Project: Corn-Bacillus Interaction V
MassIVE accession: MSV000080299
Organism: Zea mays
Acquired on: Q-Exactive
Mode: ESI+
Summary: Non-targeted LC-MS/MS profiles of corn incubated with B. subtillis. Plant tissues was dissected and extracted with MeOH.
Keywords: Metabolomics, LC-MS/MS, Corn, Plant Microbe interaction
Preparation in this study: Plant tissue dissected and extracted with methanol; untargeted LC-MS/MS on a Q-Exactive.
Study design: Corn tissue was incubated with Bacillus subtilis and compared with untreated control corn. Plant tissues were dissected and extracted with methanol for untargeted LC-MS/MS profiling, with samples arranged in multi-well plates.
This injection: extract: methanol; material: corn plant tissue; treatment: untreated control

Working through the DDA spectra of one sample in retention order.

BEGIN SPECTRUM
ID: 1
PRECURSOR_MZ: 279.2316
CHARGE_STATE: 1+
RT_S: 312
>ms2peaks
MZ=79.054|INT=7 C6H7+
MZ=81.070|INT=91 C6H9+
MZ=82.073|INT=8
MZ=83.086|INT=7 C6H11+
MZ=91.054|INT=5 C7H7+
MZ=93.070|INT=10 C7H9+
MZ=95.086|INT=100 C7H11+
MZ=96.089|INT=9
MZ=97.101|INT=5 C7H13+
MZ=105.070|INT=8 C8H9+
MZ=107.086|INT=11 C8H11+
MZ=109.101|INT=45 C8H13+
MZ=110.104|INT=5
MZ=117.070|INT=4 C9H9+
MZ=119.086|INT=6 C9H11+
MZ=121.101|INT=11 C9H13+
MZ=123.117|INT=26 C9H15+
MZ=131.086|INT=11 C10H11+
MZ=133.101|INT=6 C10H13+
MZ=135.117|INT=9 C10H15+
MZ=137.133|INT=19 C10H17+
MZ=145.101|INT=5 C11H13+
MZ=147.117|INT=5 C11H15+
MZ=149.133|INT=8 C11H17+
MZ=151.148|INT=6 C11H19+
MZ=159.117|INT=6
MZ=161.133|INT=4 C12H17+
MZ=163.112|INT=4 C11H15O+
MZ=163.148|INT=4 C12H19+
MZ=173.133|INT=13
MZ=187.148|INT=6
MZ=195.138|INT=4 C12H19O2+
MZ=209.154|INT=5 C13H21O2+
MZ=223.169|INT=4 C14H23O2+
MZ=261.221|INT=5 C18H29O+
MZ=279.232|INT=34 precursor
END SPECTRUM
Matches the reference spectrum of FA 18:3: C18H30O2, ion [M+H]+. Double-bond position and branching are not determined. (fatty acid)

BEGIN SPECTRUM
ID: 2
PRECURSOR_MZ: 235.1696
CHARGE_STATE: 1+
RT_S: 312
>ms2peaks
MZ=79.054|INT=1
MZ=81.070|INT=1 C6H9+
MZ=91.054|INT=1
MZ=93.070|INT=2 C7H9+
MZ=95.086|INT=1 C7H11+
MZ=105.070|INT=1
MZ=107.086|INT=1 C8H11+
MZ=109.101|INT=1
MZ=119.086|INT=1
MZ=121.101|INT=1 C9H13+
MZ=123.044|INT=2 C7H7O2+
MZ=133.101|INT=1
MZ=150.055|INT=1
MZ=177.055|INT=1
MZ=178.050|INT=2
MZ=179.107|INT=24 C11H15O2+
MZ=180.110|INT=3
MZ=196.061|INT=1
MZ=219.138|INT=1
MZ=235.169|INT=100 precursor
END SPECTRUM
Ion formula C15H23O2+; adduct and structure open.

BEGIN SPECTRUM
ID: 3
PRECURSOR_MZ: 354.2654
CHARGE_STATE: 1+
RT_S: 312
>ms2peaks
MZ=81.070|INT=17 C6H9+
MZ=93.070|INT=8 C7H9+
MZ=95.086|INT=18 C7H11+
MZ=107.086|INT=6 C8H11+
MZ=109.101|INT=25 C8H13+
MZ=119.086|INT=11 C9H11+
MZ=121.101|INT=10 C9H13+
MZ=123.117|INT=6 C9H15+
MZ=133.101|INT=9 C10H13+
MZ=135.117|INT=5 C10H15+
MZ=136.112|INT=12 C9H14N+
MZ=137.096|INT=13 C9H13O+
MZ=147.080|INT=6 C10H11O+
MZ=154.123|INT=8 C9H16NO+
MZ=161.133|INT=6 C12H17+
MZ=164.107|INT=9 C10H14NO+
MZ=165.091|INT=18 C10H13O2+
MZ=178.123|INT=7 C11H16NO+
MZ=182.118|INT=94 C10H16NO2+
MZ=183.102|INT=19 C10H15O3+
MZ=183.121|INT=12
MZ=196.134|INT=9 C11H18NO2+
MZ=200.128|INT=100 C10H18NO3+
MZ=201.131|INT=14
MZ=206.118|INT=8
MZ=224.128|INT=36 C12H18NO3+
MZ=225.132|INT=6
MZ=242.139|INT=40 C12H20NO4+
MZ=243.142|INT=6
MZ=245.226|INT=12 C18H29+
MZ=263.237|INT=12 C18H31O+
MZ=294.242|INT=14 C18H32NO2+
MZ=312.253|INT=78 C18H34NO3+
MZ=313.256|INT=18
MZ=337.274|INT=9
MZ=354.264|INT=36 precursor
END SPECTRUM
Ion formula C20H36NO4+; adduct and structure open.

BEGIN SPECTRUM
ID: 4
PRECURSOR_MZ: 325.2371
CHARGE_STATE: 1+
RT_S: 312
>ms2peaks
MZ=79.054|INT=30 C6H7+
MZ=81.070|INT=100 C6H9+
MZ=83.086|INT=25 C6H11+
MZ=91.054|INT=34 C7H7+
MZ=93.070|INT=46 C7H9+
MZ=95.049|INT=25 C6H7O+
MZ=95.086|INT=63 C7H11+
MZ=97.065|INT=38 C6H9O+
MZ=105.070|INT=45 C8H9+
MZ=107.086|INT=47 C8H11+
MZ=109.065|INT=22 C7H9O+
MZ=109.101|INT=49 C8H13+
MZ=119.086|INT=57 C9H11+
MZ=121.101|INT=42 C9H13+
MZ=123.081|INT=17 C8H11O+
MZ=123.117|INT=20 C9H15+
MZ=131.086|INT=27 C10H11+
MZ=133.101|INT=71 C10H13+
MZ=135.117|INT=27 C10H15+
MZ=137.096|INT=24 C9H13O+
MZ=145.101|INT=27 C11H13+
MZ=147.117|INT=52 C11H15+
MZ=149.096|INT=23 C10H13O+
MZ=151.112|INT=23 C10H15O+
MZ=159.117|INT=31 C12H15+
MZ=163.112|INT=20 C11H15O+
MZ=165.128|INT=19 C11H17O+
MZ=173.135|INT=18
MZ=235.169|INT=21 C15H23O2+
MZ=257.190|INT=23 C18H25O+
MZ=263.201|INT=32 C17H27O2+
MZ=275.200|INT=99 C18H27O2+
MZ=276.204|INT=24
MZ=293.210|INT=18 C18H29O3+
MZ=295.226|INT=26 C18H31O3+
MZ=307.227|INT=19 C19H31O3+
END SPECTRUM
Ion formula C19H33O4+; adduct and structure open.

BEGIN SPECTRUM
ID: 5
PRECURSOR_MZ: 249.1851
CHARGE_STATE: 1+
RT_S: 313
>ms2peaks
MZ=79.055|INT=3 C6H7+
MZ=81.070|INT=5 C6H9+
MZ=91.055|INT=3 C7H7+
MZ=93.070|INT=10 C7H9+
MZ=95.086|INT=4 C7H11+
MZ=105.071|INT=2
MZ=107.087|INT=3 C8H11+
MZ=109.102|INT=3 C8H13+
MZ=119.087|INT=3
MZ=121.102|INT=4 C9H13+
MZ=124.087|INT=4
MZ=125.092|INT=3
MZ=131.087|INT=2
MZ=133.065|INT=3 C9H9O+
MZ=133.103|INT=3
MZ=137.060|INT=9 C8H9O2+
MZ=193.122|INT=63 C12H17O2+
MZ=194.126|INT=9
MZ=249.185|INT=100 precursor
END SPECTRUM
Likely formula C16H24O2 ([M+H]+, ion C16H25O2+).

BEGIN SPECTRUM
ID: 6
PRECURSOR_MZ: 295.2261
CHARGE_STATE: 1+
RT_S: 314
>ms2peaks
MZ=79.054|INT=24 C6H7+
MZ=81.070|INT=34 C6H9+
MZ=83.049|INT=7 C5H7O+
MZ=83.086|INT=9 C6H11+
MZ=91.054|INT=16 C7H7+
MZ=93.070|INT=43 C7H9+
MZ=95.049|INT=8 C6H7O+
MZ=95.086|INT=29 C7H11+
MZ=97.065|INT=6 C6H9O+
MZ=97.101|INT=7 C7H13+
MZ=99.081|INT=31 C6H11O+
MZ=105.070|INT=19 C8H9+
MZ=107.049|INT=5 C7H7O+
MZ=107.086|INT=30 C8H11+
MZ=109.101|INT=17 C8H13+
MZ=113.096|INT=6
MZ=119.086|INT=13 C9H11+
MZ=121.101|INT=33 C9H13+
MZ=131.086|INT=7 C10H11+
MZ=133.101|INT=14 C10H13+
MZ=135.117|INT=40 C10H15+
MZ=136.120|INT=5
MZ=137.096|INT=8 C9H13O+
MZ=145.101|INT=5 C11H13+
MZ=147.117|INT=8 C11H15+
MZ=149.133|INT=15 C11H17+
MZ=151.112|INT=19 C10H15O+
MZ=161.133|INT=13 C12H17+
MZ=163.112|INT=8 C11H15O+
MZ=165.127|INT=7
MZ=179.143|INT=100 C12H19O+
MZ=180.147|INT=17
MZ=259.206|INT=5
MZ=277.216|INT=58 C18H29O2+
MZ=278.219|INT=14
MZ=295.227|INT=38 precursor
END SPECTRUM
Lipid FA 18:3;O (C18H30O3, [M+H]+), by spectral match. Belongs to fatty acid. Co-elutes with 4, which gives this ion as a fragment: possibly formed in the source.

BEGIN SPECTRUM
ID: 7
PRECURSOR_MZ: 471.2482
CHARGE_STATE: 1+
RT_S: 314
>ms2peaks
MZ=79.054|INT=3
MZ=81.070|INT=14 C6H9+
MZ=83.086|INT=5 C6H11+
MZ=93.070|INT=4 C7H9+
MZ=95.086|INT=13 C7H11+
MZ=97.101|INT=4
MZ=105.070|INT=2
MZ=107.086|INT=3
MZ=109.101|INT=6 C8H13+
MZ=119.086|INT=2
MZ=121.101|INT=3
MZ=123.117|INT=3
MZ=133.101|INT=3
MZ=134.982|INT=100 CH5NaO4P+
MZ=209.019|INT=2
MZ=337.273|INT=34
MZ=338.277|INT=9
MZ=359.256|INT=9 C21H36NaO3+
MZ=360.259|INT=3
MZ=471.248|INT=33 precursor
END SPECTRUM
Likely formula C22H41O7P ([M+Na]+, ion C22H41NaO7P+). Likely class: Glycerophospholipids.
Ranked candidates for C22H41O7P [M+Na]+: CCCCCC=CCC=CCCCCCCCC(=O)OCC(O)COP(=O)(O)OC: 0.43 | CCCCCC=CCC=CCCCCCCCC(=O)OC(CO)COP(=O)(O)OC (in silico): 0.06 | other: 0.51

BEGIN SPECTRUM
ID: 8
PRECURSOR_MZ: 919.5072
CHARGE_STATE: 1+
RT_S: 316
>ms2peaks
MZ=81.070|INT=5 C6H9+
MZ=83.086|INT=2
MZ=95.086|INT=6 C7H11+
MZ=109.101|INT=3
MZ=134.982|INT=63 CH5NaO4P+
MZ=209.019|INT=3
MZ=337.274|INT=24
MZ=338.277|INT=6
MZ=359.256|INT=8
MZ=471.248|INT=100
MZ=472.252|INT=26
MZ=473.255|INT=3
END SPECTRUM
Ion formula C44H82NaO14P2+; adduct and structure open.

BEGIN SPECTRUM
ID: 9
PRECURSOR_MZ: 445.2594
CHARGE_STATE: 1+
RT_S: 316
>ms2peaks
MZ=79.054|INT=39 C6H7+
MZ=81.070|INT=100 C6H9+
MZ=83.049|INT=63 C5H7O+
MZ=91.054|INT=26 C7H7+
MZ=93.070|INT=55 C7H9+
MZ=95.049|INT=32 C6H7O+
MZ=95.086|INT=66 C7H11+
MZ=107.049|INT=57 C7H7O+
MZ=107.085|INT=40 C8H11+
MZ=109.065|INT=28 C7H9O+
MZ=109.101|INT=25 C8H13+
MZ=113.096|INT=37 C7H13O+
MZ=119.086|INT=27 C9H11+
MZ=121.101|INT=30 C9H13+
MZ=131.086|INT=28 C10H11+
MZ=133.101|INT=45 C10H13+
MZ=135.081|INT=43 C9H11O+
MZ=135.119|INT=56
MZ=139.041|INT=23
MZ=145.067|INT=21
MZ=149.133|INT=37 C11H17+
MZ=153.055|INT=95 C8H9O3+
MZ=159.117|INT=63 C12H15+
MZ=161.096|INT=35 C11H13O+
MZ=177.130|INT=64
MZ=181.086|INT=28 C10H13O3+
MZ=187.112|INT=38 C13H15O+
MZ=189.091|INT=42 C12H13O2+
MZ=199.076|INT=28 C13H11O2+
MZ=207.102|INT=47 C12H15O3+
MZ=226.120|INT=54 C12H18O4+•
MZ=273.185|INT=22 C18H25O2+
MZ=305.211|INT=22 C19H29O3+
MZ=335.258|INT=29
MZ=413.233|INT=58 C25H33O5+
MZ=445.257|INT=39 precursor
END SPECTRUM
Ion formula C26H37O6+; adduct and structure open.

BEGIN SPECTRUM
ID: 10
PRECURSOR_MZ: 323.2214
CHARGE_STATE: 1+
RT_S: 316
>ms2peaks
MZ=79.054|INT=17 C6H7+
MZ=81.070|INT=41 C6H9+
MZ=83.086|INT=15 C6H11+
MZ=91.054|INT=13 C7H7+
MZ=93.070|INT=25 C7H9+
MZ=95.049|INT=13 C6H7O+
MZ=95.086|INT=26 C7H11+
MZ=97.065|INT=10 C6H9O+
MZ=97.101|INT=21 C7H13+
MZ=105.070|INT=20 C8H9+
MZ=107.086|INT=23 C8H11+
MZ=109.065|INT=14 C7H9O+
MZ=109.101|INT=22 C8H13+
MZ=119.086|INT=21 C9H11+
MZ=121.101|INT=17 C9H13+
MZ=123.081|INT=15 C8H11O+
MZ=125.096|INT=26 C8H13O+
MZ=131.086|INT=13 C10H11+
MZ=133.101|INT=19 C10H13+
MZ=135.081|INT=14 C9H11O+
MZ=135.117|INT=9 C10H15+
MZ=137.096|INT=9 C9H13O+
MZ=145.101|INT=16 C11H13+
MZ=147.117|INT=21 C11H15+
MZ=149.096|INT=12 C10H13O+
MZ=149.133|INT=8 C11H17+
MZ=159.117|INT=11 C12H15+
MZ=163.112|INT=10 C11H15O+
MZ=223.133|INT=12 C13H19O3+
MZ=273.185|INT=15 C18H25O2+
MZ=275.200|INT=34 C18H27O2+
MZ=291.195|INT=100 C18H27O3+
MZ=292.199|INT=24
MZ=293.215|INT=10
MZ=305.211|INT=16 C19H29O3+
MZ=307.226|INT=11
END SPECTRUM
Ion formula C19H31O4+; adduct and structure open. Likely class: Fatty Acyls.

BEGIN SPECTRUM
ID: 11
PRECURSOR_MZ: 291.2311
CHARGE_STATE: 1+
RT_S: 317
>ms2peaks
MZ=79.054|INT=54 C6H7+
MZ=81.070|INT=48 C6H9+
MZ=83.086|INT=12 C6H11+
MZ=91.054|INT=18 C7H7+
MZ=93.070|INT=100 C7H9+
MZ=94.073|INT=9
MZ=95.049|INT=8 C6H7O+
MZ=95.086|INT=39 C7H11+
MZ=97.101|INT=10 C7H13+
MZ=105.070|INT=15 C8H9+
MZ=107.086|INT=67 C8H11+
MZ=109.101|INT=22 C8H13+
MZ=119.086|INT=25 C9H11+
MZ=121.101|INT=73 C9H13+
MZ=131.086|INT=11 C10H11+
MZ=133.101|INT=24 C10H13+
MZ=135.117|INT=78 C10H15+
MZ=136.120|INT=9
MZ=145.101|INT=12 C11H13+
MZ=147.117|INT=18 C11H15+
MZ=149.096|INT=16 C10H13O+
MZ=149.133|INT=45 C11H17+
MZ=153.055|INT=9
MZ=159.117|INT=10 C12H15+
MZ=161.133|INT=14 C12H17+
MZ=163.148|INT=14 C12H19+
MZ=175.148|INT=9 C13H19+
MZ=181.050|INT=24
MZ=185.133|INT=7
MZ=191.107|INT=9 C12H15O2+
MZ=209.117|INT=32
MZ=219.102|INT=9
MZ=237.112|INT=82
MZ=241.195|INT=7 C18H25+
MZ=259.205|INT=11 C18H27O+
MZ=291.231|INT=49 precursor
END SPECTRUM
Ion formula C19H31O2+; adduct and structure open. Likely class: Fatty Acyls.

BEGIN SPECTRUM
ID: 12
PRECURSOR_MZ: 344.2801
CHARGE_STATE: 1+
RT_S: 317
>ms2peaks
MZ=79.054|INT=20 C6H7+
MZ=81.070|INT=47 C6H9+
MZ=83.086|INT=18 C6H11+
MZ=91.054|INT=17 C7H7+
MZ=93.070|INT=44 C7H9+
MZ=95.049|INT=12 C6H7O+
MZ=95.086|INT=34 C7H11+
MZ=97.065|INT=13 C6H9O+
MZ=97.101|INT=11 C7H13+
MZ=99.081|INT=19 C6H11O+
MZ=105.034|INT=13 C7H5O+
MZ=105.070|INT=15 C8H9+
MZ=107.086|INT=27 C8H11+
MZ=109.101|INT=39 C8H13+
MZ=119.086|INT=21 C9H11+
MZ=121.101|INT=29 C9H13+
MZ=133.101|INT=23 C10H13+
MZ=135.117|INT=27 C10H15+
MZ=137.096|INT=19 C9H13O+
MZ=139.112|INT=26 C9H15O+
MZ=147.117|INT=19 C11H15+
MZ=149.133|INT=27 C11H17+
MZ=151.112|INT=16 C10H15O+
MZ=155.107|INT=11 C9H15O2+
MZ=159.117|INT=13 C12H15+
MZ=161.133|INT=20 C12H17+
MZ=163.075|INT=15 C10H11O2+
MZ=173.117|INT=21 C9H17O3+
MZ=195.138|INT=14
MZ=241.195|INT=12 C18H25+
MZ=259.205|INT=16 C18H27O+
MZ=277.216|INT=100 C18H29O2+
MZ=278.219|INT=26
MZ=291.232|INT=11 C19H31O2+
MZ=295.226|INT=33 C18H31O3+
MZ=309.242|INT=42 C19H33O3+
END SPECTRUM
Likely formula C19H34O4 ([M+NH4]+, ion C19H38NO4+). Likely class: Fatty Acyls.

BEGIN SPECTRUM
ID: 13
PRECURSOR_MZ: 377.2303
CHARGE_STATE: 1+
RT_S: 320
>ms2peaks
MZ=81.071|INT=1 C6H9+
MZ=89.061|INT=1
MZ=95.087|INT=1 C7H11+
MZ=107.086|INT=1 C8H11+
MZ=109.102|INT=1 C8H13+
MZ=119.087|INT=1
MZ=121.102|INT=1 C9H13+
MZ=129.018|INT=2 C5H5O4+
MZ=185.081|INT=2 C9H13O4+
MZ=195.124|INT=1 C8H19O5+
MZ=223.131|INT=2 C11H20NaO3+
MZ=345.210|INT=1
MZ=377.230|INT=100 precursor
END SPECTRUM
Likely formula C20H34O5 ([M+Na]+, ion C20H34NaO5+).

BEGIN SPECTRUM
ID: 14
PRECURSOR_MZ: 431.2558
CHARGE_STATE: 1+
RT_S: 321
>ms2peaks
MZ=81.070|INT=8 C6H9+
MZ=93.070|INT=2
MZ=95.086|INT=7 C7H11+
MZ=107.086|INT=3
MZ=109.101|INT=4 C8H13+
MZ=113.000|INT=62 CH6O4P+
MZ=119.086|INT=11 C9H11+
MZ=121.101|INT=3
MZ=135.080|INT=3
MZ=169.026|INT=100 C4H10O5P+
MZ=170.030|INT=6
MZ=245.227|INT=3
MZ=263.237|INT=3
MZ=329.208|INT=3
END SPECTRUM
Ion formula C22H40O6P+; adduct and structure open. This ion alone may not settle the call.

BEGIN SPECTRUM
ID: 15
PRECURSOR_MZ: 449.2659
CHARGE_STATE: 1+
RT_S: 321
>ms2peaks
MZ=79.054|INT=7 C6H7+
MZ=81.070|INT=30 C6H9+
MZ=82.073|INT=2
MZ=83.086|INT=11 C6H11+
MZ=91.054|INT=5 C7H7+
MZ=93.070|INT=11 C7H9+
MZ=95.086|INT=30 C7H11+
MZ=96.089|INT=2
MZ=97.065|INT=3
MZ=97.101|INT=9 C7H13+
MZ=105.070|INT=5 C8H9+
MZ=107.086|INT=8 C8H11+
MZ=109.101|INT=16 C8H13+
MZ=113.000|INT=66 CH6O4P+
MZ=119.086|INT=6 C9H11+
MZ=121.101|INT=8 C9H13+
MZ=123.117|INT=8 C9H15+
MZ=133.101|INT=7 C10H13+
MZ=135.117|INT=5 C10H15+
MZ=137.132|INT=3
MZ=147.117|INT=4 C11H15+
MZ=149.133|INT=3
MZ=157.086|INT=5 C8H13O3+
MZ=161.133|INT=4 C12H17+
MZ=163.148|INT=3
MZ=169.026|INT=100 C4H10O5P+
MZ=170.029|INT=5
MZ=175.148|INT=3
MZ=187.037|INT=6 C4H12O6P+
MZ=199.096|INT=7 C10H15O4+
MZ=245.226|INT=7 C18H29+
MZ=263.237|INT=10 C18H31O+
MZ=264.240|INT=2
MZ=337.273|INT=95 C21H37O3+
MZ=338.277|INT=29
MZ=447.348|INT=6
END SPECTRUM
Likely formula C22H41O7P ([M+H]+, ion C22H42O7P+). Likely class: Glycerophospholipids.
Ranked candidates for C22H41O7P [M+H]+: CCCCCC=CCC=CCCCCCCCC(=O)OCC(O)COP(=O)(O)OC: 0.44 | CCCCCC=CCC=CCCCCCCCC(=O)OC(CO)COP(=O)(O)OC (in silico): 0.05 | other: 0.51

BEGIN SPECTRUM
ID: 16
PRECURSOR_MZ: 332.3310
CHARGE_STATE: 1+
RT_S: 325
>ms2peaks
MZ=91.054|INT=45 C7H7+
MZ=92.058|INT=4
MZ=240.269|INT=27 C16H34N+
MZ=241.272|INT=5
MZ=332.331|INT=100 precursor
END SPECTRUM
Benzyl-dimethyl-tetradecylammonium, CCCCCCCCCCCCCC[N+](C)(C)Cc1ccccc1 or a close isomer (C23H42N, [M]+). Likely class: Benzene and substituted derivatives.
Ranked candidates for C23H42N [M]+: Benzyl-dimethyl-tetradecylammonium, CCCCCCCCCCCCCC[N+](C)(C)Cc1ccccc1: 0.96 | other: 0.04

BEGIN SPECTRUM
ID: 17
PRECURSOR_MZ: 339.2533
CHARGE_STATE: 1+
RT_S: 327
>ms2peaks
MZ=79.054|INT=33 C6H7+
MZ=81.070|INT=90 C6H9+
MZ=83.086|INT=50 C6H11+
MZ=91.054|INT=32 C7H7+
MZ=93.070|INT=54 C7H9+
MZ=95.049|INT=58 C6H7O+
MZ=95.086|INT=71 C7H11+
MZ=97.065|INT=21 C6H9O+
MZ=97.101|INT=30 C7H13+
MZ=105.070|INT=38 C8H9+
MZ=107.086|INT=57 C8H11+
MZ=109.066|INT=22
MZ=109.101|INT=78 C8H13+
MZ=111.081|INT=22 C7H11O+
MZ=119.086|INT=38 C9H11+
MZ=121.101|INT=57 C9H13+
MZ=123.117|INT=38 C9H15+
MZ=125.096|INT=27 C8H13O+
MZ=131.086|INT=23 C10H11+
MZ=133.101|INT=87 C10H13+
MZ=135.080|INT=20 C9H11O+
MZ=135.117|INT=26 C10H15+
MZ=137.096|INT=28 C9H13O+
MZ=145.101|INT=37 C11H13+
MZ=147.117|INT=33 C11H15+
MZ=149.096|INT=37 C10H13O+
MZ=149.133|INT=21 C11H17+
MZ=151.112|INT=66 C10H15O+
MZ=159.117|INT=27 C12H15+
MZ=163.112|INT=49 C11H15O+
MZ=237.148|INT=24
MZ=275.200|INT=100 C18H27O2+
MZ=276.204|INT=28
MZ=307.226|INT=44
MZ=321.278|INT=25
MZ=324.326|INT=68
END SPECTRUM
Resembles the [M+H-H2O]+ spectrum of FA 18:2;O3 (m/z 311.2217); the precursor differs by +C2H4. That gives C20H35O4+. The scaffold is a hypothesis.

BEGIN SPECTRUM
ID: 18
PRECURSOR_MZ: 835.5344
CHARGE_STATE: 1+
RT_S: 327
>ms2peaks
MZ=79.054|INT=8 C6H7+
MZ=81.070|INT=39 C6H9+
MZ=82.073|INT=3
MZ=83.086|INT=15 C6H11+
MZ=85.101|INT=13 C6H13+
MZ=91.054|INT=4 C7H7+
MZ=93.070|INT=10 C7H9+
MZ=95.086|INT=43 C7H11+
MZ=96.089|INT=3
MZ=97.101|INT=9 C7H13+
MZ=105.070|INT=4 C8H9+
MZ=107.086|INT=8 C8H11+
MZ=109.101|INT=22 C8H13+
MZ=111.117|INT=3
MZ=119.087|INT=4
MZ=121.101|INT=8 C9H13+
MZ=123.117|INT=12 C9H15+
MZ=133.101|INT=6 C10H13+
MZ=135.117|INT=5 C10H15+
MZ=137.133|INT=5 C10H17+
MZ=147.117|INT=4
MZ=149.133|INT=3
MZ=161.133|INT=3
MZ=163.148|INT=3
MZ=175.148|INT=3
MZ=239.237|INT=6 C16H31O+
MZ=261.221|INT=3
MZ=263.237|INT=5 C18H31O+
MZ=313.273|INT=12 C19H37O3+
MZ=314.283|INT=3
MZ=335.258|INT=4 C21H35O3+
MZ=447.347|INT=5 C28H47O4+
MZ=574.492|INT=2
MZ=575.504|INT=100 C37H67O4+
MZ=576.507|INT=51
MZ=577.510|INT=9
END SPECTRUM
Likely formula C43H79O13P ([M+H]+, ion C43H80O13P+). Likely class: Glycerophospholipids.
